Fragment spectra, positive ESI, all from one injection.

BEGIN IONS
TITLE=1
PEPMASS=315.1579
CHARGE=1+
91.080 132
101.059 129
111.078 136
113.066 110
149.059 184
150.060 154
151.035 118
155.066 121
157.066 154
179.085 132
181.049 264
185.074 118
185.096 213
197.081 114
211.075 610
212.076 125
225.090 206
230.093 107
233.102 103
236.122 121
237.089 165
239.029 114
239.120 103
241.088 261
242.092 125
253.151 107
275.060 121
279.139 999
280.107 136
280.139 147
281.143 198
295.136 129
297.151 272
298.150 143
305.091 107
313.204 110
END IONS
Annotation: The ion is C19H23O4+. Retention 2.8 min.
Peak formulas, by exact mass: 297.151 C19H21O3+ (loss of H2O); 279.139 C19H19O2+ (loss of 2 H2O); 241.088 C15H13O3+ (loss of C4H10O); 237.089 C16H13O2+ (loss of C3H10O2); 225.090 C15H13O2+ (loss of C4H10O2); 211.075 C14H11O2+ (loss of C5H12O2); 197.081 C10H13O4+ (loss of C9H10); 185.096 C13H13O+ (loss of C6H10O3); 181.049 C9H9O4+ (loss of C10H14); 179.085 C14H11+ (loss of C5H12O4); 157.066 C11H9O+ (loss of C8H14O3); 149.059 C9H9O2+ (loss of C10H14O2); 101.059 C5H9O2+

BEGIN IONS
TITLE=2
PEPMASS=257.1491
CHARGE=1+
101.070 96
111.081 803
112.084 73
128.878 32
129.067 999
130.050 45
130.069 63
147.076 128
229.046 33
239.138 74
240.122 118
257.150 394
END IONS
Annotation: Ion C12H21N2O4+, likely [M+H]+ of C12H20N2O4; structure open. Likely class: Carboxylic acids and derivatives. Retention 2.8 min.
Possible structures for C12H20N2O4 [M+H]+ (probability): 0.30 N(2)-[(2E)-3-methylhex-2-enoyl]-glutamine, CCCC(C)=CC(=O)NC(CCC(N)=O)C(=O)O; 0.70 not listed
Peak formulas, by exact mass: 257.150 precursor; 240.122 C12H18NO4+ (loss of NH3); 239.138 C12H19N2O3+ (loss of H2O); 147.076 C5H11N2O3+ (loss of C7H10O); 130.050 C5H8NO3+ (loss of C7H13NO); 129.067 C5H9N2O2+ (loss of C7H12O2); 111.081 C7H11O+ (loss of C5H10N2O3); 101.070 C4H9N2O+ (loss of C8H12O3)

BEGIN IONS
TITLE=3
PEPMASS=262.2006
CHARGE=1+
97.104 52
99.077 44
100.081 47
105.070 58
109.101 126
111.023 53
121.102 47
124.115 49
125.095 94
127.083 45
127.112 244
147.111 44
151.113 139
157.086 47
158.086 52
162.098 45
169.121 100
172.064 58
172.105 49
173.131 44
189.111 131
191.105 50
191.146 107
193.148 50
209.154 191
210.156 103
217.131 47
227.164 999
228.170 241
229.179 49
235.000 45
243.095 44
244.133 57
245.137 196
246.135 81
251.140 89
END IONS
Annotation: Ion C13H28NO4+, likely [M+NH4]+ of C13H24O4; structure open. Retention 2.9 min.
Peak formulas, by exact mass: 227.164 C13H23O3+ (loss of H2O + NH3); 209.154 C13H21O2+ (loss of 2 H2O + NH3); 189.111 C9H17O4+ (loss of C4H11N); 173.131 C13H17+ (loss of H11NO4); 169.121 C10H17O2+ (loss of C3H11NO2); 151.113 C10H15O+ (loss of C3H13NO3); 127.112 C8H15O+ (loss of C5H13NO3); 125.095 C8H13O+ (loss of C5H15NO3); 121.102 C9H13+ (loss of C4H15NO4); 109.101 C8H13+ (loss of C5H15NO4); 105.070 C8H9+ (loss of C5H19NO4)

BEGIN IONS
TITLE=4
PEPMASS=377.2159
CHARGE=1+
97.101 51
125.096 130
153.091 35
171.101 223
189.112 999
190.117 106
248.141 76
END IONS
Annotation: The ion is C18H33O8+. Likely class: Fatty Acyls. Retention 3.1 min.
Peak formulas, by exact mass: 189.112 C9H17O4+ (loss of C9H16O4); 171.101 C9H15O3+; 125.096 C8H13O+; 97.101 C7H13+

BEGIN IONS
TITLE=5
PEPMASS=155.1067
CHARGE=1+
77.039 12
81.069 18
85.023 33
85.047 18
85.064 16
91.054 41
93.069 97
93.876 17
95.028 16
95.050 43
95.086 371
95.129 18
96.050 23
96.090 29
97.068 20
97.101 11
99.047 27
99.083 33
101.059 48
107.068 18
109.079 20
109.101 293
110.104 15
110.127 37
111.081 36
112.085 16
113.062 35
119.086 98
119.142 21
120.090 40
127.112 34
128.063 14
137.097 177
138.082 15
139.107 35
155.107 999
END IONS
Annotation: The ion is C9H15O2+. Likely class: Lactones. Retention 3.6 min.
Peak formulas, by exact mass: 155.107 precursor; 137.097 C9H13O+ (loss of H2O); 127.112 C8H15O+ (loss of CO); 119.086 C9H11+ (loss of 2 H2O); 113.062 C6H9O2+ (loss of C3H6); 111.081 C7H11O+ (loss of C2H4O); 109.101 C8H13+ (loss of CH2O2); 101.059 C5H9O2+ (loss of C4H6); 95.086 C7H11+ (loss of C2H4O2); 95.050 C6H7O+ (loss of C3H8O); 93.069 C7H9+ (loss of C2H6O2); 91.054 C7H7+ (loss of C2H8O2); 85.064 C5H9O+ (loss of C4H6O); 81.069 C6H9+ (loss of C3H6O2)

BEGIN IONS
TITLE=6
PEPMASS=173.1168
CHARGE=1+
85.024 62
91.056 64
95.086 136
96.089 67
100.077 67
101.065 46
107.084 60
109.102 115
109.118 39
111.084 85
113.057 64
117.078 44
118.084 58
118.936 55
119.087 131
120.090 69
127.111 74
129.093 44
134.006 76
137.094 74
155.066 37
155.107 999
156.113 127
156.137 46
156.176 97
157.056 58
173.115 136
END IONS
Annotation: Ion C9H17O3+, likely [M+H]+ of C9H16O3; structure open. Retention 3.8 min.
Possible structures for C9H16O3 [M+H]+ (probability): 0.19 4-oxononanoic acid, CCCCCC(=O)CCC(=O)O; 0.06 6-(2-hydroxybutyl)oxan-2-one, CCC(O)CC1CCCC(=O)O1; 0.75 not listed
Peak formulas, by exact mass: 155.107 C9H15O2+ (loss of H2O); 127.111 C8H15O+ (loss of CH2O2); 119.087 C9H11+ (loss of 3 H2O); 109.102 C8H13+ (loss of CH2O2 + H2O); 107.084 C8H11+ (loss of CH6O3); 95.086 C7H11+ (loss of C2H6O3); 91.056 C7H7+ (loss of C2H10O3)

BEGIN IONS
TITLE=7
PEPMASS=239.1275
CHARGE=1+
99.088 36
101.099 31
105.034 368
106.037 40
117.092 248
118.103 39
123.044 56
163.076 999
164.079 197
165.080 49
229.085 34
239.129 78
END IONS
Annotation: Ion C13H19O4+, likely [M+H]+ of C13H18O4; structure open. Likely class: Benzene and substituted derivatives. Retention 4.1 min.
Possible structures for C13H18O4 [M+H]+ (probability): 0.30 1-(2-hydroxypropoxy)propan-2-yl benzoate, CC(O)COCC(C)OC(=O)c1ccccc1; 0.12 3-(3-hydroxypropoxy)propyl benzoate, O=C(OCCCOCCCO)c1ccccc1; 0.06 2-(2-hydroxypropoxy)propyl benzoate, CC(O)COC(C)COC(=O)c1ccccc1; 0.06 1-(1-hydroxypropan-2-yloxy)propan-2-yl benzoate, CC(CO)OCC(C)OC(=O)c1ccccc1; 0.03 2-(1-hydroxypropan-2-yloxy)propyl benzoate, CC(CO)OC(C)COC(=O)c1ccccc1; 0.43 not listed
Peak formulas, by exact mass: 239.129 precursor; 163.076 C10H11O2+ (loss of C3H8O2); 123.044 C7H7O2+ (loss of C6H12O2); 117.092 C6H13O2+ (loss of C7H6O2); 105.034 C7H5O+ (loss of C6H14O3)

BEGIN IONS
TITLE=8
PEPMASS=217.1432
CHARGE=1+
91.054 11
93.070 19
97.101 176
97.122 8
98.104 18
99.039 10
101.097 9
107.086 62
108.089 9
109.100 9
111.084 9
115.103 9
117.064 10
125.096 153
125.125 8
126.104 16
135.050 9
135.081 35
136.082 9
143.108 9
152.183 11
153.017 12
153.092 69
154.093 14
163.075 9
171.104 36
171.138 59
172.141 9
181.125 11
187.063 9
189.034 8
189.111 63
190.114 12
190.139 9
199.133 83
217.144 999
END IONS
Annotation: The ion is C11H21O4+. Retention 4.3 min.
Peak formulas, by exact mass: 217.144 precursor; 199.133 C11H19O3+ (loss of H2O); 189.111 C9H17O4+ (loss of C2H4); 171.138 C10H19O2+ (loss of CH2O2); 171.104 C9H15O3+ (loss of C2H6O); 153.092 C9H13O2+ (loss of C2H8O2); 143.108 C8H15O2+ (loss of C3H6O2); 135.081 C9H11O+ (loss of C2H10O3); 125.096 C8H13O+ (loss of C3H8O3); 109.100 C8H13+ (loss of C3H8O4); 107.086 C8H11+ (loss of C3H10O4); 101.097 C6H13O+ (loss of C5H8O3); 97.101 C7H13+ (loss of C4H8O4); 93.070 C7H9+ (loss of C4H12O4); 91.054 C7H7+ (loss of C4H14O4)

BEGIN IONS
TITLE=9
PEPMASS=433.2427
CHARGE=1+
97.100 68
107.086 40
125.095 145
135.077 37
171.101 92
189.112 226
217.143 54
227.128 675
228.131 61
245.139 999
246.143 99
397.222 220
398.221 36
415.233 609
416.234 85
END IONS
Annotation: Ion formula probably C21H37O9+. Retention 4.3 min.
Peak formulas, by exact mass: 415.233 C21H35O8+ (loss of H2O); 397.222 C21H33O7+ (loss of 2 H2O); 245.139 C12H21O5+ (loss of C9H16O4); 227.128 C12H19O4+; 217.143 C11H21O4+; 189.112 C9H17O4+; 171.101 C9H15O3+; 125.095 C8H13O+; 97.100 C7H13+

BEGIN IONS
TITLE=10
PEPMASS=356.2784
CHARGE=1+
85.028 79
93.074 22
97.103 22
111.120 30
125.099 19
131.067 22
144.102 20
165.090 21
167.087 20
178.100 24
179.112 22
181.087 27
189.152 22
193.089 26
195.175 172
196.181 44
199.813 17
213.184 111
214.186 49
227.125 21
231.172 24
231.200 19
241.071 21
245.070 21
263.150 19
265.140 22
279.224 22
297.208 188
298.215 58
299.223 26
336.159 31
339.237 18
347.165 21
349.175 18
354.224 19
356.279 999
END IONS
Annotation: Fragments are those of a acylcarnitine. Mass fits CAR 13:1, C20H37NO4, as [M+H]+. Retention 5.0 min.
Peak formulas, by exact mass: 356.279 precursor; 299.223 C17H31O4+ (loss of C3H7N); 297.208 C17H29O4+ (loss of C3H9N); 227.125 C12H19O4+ (loss of C8H19N); 213.184 C13H25O2+ (loss of C7H13NO2); 195.175 C13H23O+ (loss of C7H15NO3); 181.087 C10H13O3+ (loss of C10H25NO); 167.087 C13H11+ (loss of C7H27NO4); 165.090 C10H13O2+ (loss of C10H25NO2); 144.102 C7H14NO2+; 97.103 C7H13+; 85.028 C4H5O2+

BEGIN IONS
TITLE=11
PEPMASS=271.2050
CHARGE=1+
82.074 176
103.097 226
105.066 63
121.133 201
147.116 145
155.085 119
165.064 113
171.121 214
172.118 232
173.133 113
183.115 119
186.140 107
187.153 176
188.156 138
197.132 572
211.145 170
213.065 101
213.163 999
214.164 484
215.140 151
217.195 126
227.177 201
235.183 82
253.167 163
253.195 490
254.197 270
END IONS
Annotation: The ion is C19H27O+. Retention 6.8 min.
Peak formulas, by exact mass: 253.195 C19H25+ (loss of H2O); 227.177 C17H23+ (loss of C2H4O); 217.195 C16H25+ (loss of C3H2O); 213.163 C16H21+ (loss of C3H6O); 197.132 C15H17+ (loss of C4H10O); 183.115 C14H15+ (loss of C5H12O); 173.133 C13H17+ (loss of C6H10O); 155.085 C12H11+ (loss of C7H16O); 147.116 C11H15+ (loss of C8H12O)

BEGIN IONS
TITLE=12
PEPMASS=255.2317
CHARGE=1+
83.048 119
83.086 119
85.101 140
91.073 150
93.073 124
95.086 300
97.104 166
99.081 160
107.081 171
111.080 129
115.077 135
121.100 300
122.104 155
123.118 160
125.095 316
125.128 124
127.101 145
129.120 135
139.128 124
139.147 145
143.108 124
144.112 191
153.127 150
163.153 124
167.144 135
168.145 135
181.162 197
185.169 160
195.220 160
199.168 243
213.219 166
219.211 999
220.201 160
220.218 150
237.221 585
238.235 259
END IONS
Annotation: The ion is C16H31O2+. Retention 7.2 min.
Peak formulas, by exact mass: 237.221 C16H29O+ (loss of H2O); 219.211 C16H27+ (loss of 2 H2O); 213.219 C14H29O+ (loss of C2H2O); 199.168 C12H23O2+ (loss of C4H8); 167.144 C11H19O+ (loss of C5H12O); 153.127 C10H17O+ (loss of C6H14O); 143.108 C8H15O2+ (loss of C8H16); 139.147 C10H19+ (loss of C6H12O2); 125.095 C8H13O+ (loss of C8H18O); 123.118 C9H15+ (loss of C7H16O2); 121.100 C9H13+ (loss of C7H18O2); 115.077 C6H11O2+ (loss of C10H20); 111.080 C7H11O+ (loss of C9H20O); 99.081 C6H11O+ (loss of C10H20O); 95.086 C7H11+ (loss of C9H20O2); 85.101 C6H13+ (loss of C10H18O2); 83.086 C6H11+ (loss of C10H20O2); 83.048 C5H7O+ (loss of C11H24O)

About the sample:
Species: Homo sapiens
Acquired on: maXis
Study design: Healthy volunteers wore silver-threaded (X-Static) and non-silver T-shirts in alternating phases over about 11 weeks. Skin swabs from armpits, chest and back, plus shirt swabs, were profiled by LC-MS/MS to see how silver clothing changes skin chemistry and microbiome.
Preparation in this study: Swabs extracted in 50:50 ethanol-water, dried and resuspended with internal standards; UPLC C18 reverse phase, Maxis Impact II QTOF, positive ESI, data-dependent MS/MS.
Material: skin swab, armpit
Clinical group: healthy
Time: Week 9
Method: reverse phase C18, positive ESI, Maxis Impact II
Data set: Lululemon clothes study
Repository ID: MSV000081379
